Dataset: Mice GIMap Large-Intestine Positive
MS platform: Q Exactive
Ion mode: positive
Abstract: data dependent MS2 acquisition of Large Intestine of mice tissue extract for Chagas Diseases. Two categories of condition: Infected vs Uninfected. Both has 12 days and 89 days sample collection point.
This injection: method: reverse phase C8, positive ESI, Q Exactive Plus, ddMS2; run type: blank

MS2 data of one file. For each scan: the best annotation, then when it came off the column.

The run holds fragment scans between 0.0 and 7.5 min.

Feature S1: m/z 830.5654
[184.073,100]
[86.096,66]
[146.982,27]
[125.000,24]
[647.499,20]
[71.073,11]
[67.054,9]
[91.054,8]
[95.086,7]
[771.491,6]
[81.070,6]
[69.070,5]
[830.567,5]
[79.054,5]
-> Ion formula C46H82NNaO8P+; adduct and structure open. Likely class: Glycerophospholipids. Confidence 0.92. RT = 3.4 min.
Peak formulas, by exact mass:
830.567 C46H82NNaO8P+ precursor
771.491 C43H73NaO8P+ loss of C3H9N
146.982 C2H5NaO4P+
95.086 C7H11+
91.054 C7H7+
86.096 C5H12N+
81.070 C6H9+
79.054 C6H7+
69.070 C5H9+
67.054 C5H7+

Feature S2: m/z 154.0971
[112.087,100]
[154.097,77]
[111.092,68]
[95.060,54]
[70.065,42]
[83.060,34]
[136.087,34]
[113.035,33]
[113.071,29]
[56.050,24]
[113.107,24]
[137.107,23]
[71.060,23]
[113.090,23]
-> Ion formula C7H12N3O+; adduct and structure open. Confidence 1.00. RT = 4.7 min.
Peak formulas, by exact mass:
154.097 C7H12N3O+ precursor
136.087 C7H10N3+ loss of H2O
113.071 C5H9N2O+ loss of C2H3N
112.087 C5H10N3+ loss of C2H2O
111.092 C6H11N2+ loss of HNCO
95.060 C5H7N2+ loss of C2H5NO
83.060 C4H7N2+ loss of C3H5NO
71.060 C3H7N2+ loss of C4H5NO
70.065 C4H8N+ loss of C3H4N2O
56.050 C3H6N+ loss of C4H6N2O

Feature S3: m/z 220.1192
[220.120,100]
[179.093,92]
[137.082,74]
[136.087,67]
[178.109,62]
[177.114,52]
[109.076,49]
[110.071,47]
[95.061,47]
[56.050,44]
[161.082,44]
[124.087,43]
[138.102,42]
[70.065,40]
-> Best ion formula, uncertain: C10H14N5O+. Confidence 0.88. RT = 5.1 min.
Peak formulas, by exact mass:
220.120 C10H14N5O+ precursor
179.093 C8H11N4O+ loss of C2H3N
178.109 C8H12N5+ loss of C2H2O
161.082 C8H9N4+ loss of C2H5NO
138.102 C7H12N3+ loss of C3H2N2O
137.082 C6H9N4+ loss of C4H5NO
136.087 C7H10N3+ loss of C3H4N2O
124.087 C6H10N3+ loss of C4H4N2O
110.071 C5H8N3+
109.076 C6H9N2+
95.061 C5H7N2+
70.065 C4H8N+
56.050 C3H6N+

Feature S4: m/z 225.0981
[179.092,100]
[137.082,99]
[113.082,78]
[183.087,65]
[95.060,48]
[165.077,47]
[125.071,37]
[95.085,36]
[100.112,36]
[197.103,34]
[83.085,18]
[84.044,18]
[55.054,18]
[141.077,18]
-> Best ion formula, uncertain: C9H13N4O3+. Confidence 0.69. RT = 5.2 min.
Peak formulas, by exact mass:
197.103 C8H13N4O2+ loss of CO
183.087 C7H11N4O2+ loss of C2H2O
179.092 C8H11N4O+ loss of CH2O2
165.077 C7H9N4O+ loss of C2H4O2
141.077 C5H9N4O+ loss of C4H4O2
137.082 C6H9N4+ loss of C3H4O3
125.071 C6H9N2O+
113.082 C4H9N4+
95.085 C7H11+
95.060 C5H7N2+
84.044 C4H6NO+
83.085 C6H11+
55.054 C4H7+

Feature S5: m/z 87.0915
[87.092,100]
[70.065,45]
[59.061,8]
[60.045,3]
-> Likely formula C4H10N2 ([M+H]+, ion C4H11N2+). Confidence 0.96. RT = 3.8 min.
Ranked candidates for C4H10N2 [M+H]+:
40% Piperazine, C1CNCCN1
4% pyrrolidin-3-amine, NC1CCNC1
56% other
Peak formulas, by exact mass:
87.092 C4H11N2+ precursor
70.065 C4H8N+ loss of NH3
59.061 C2H7N2+ loss of C2H4
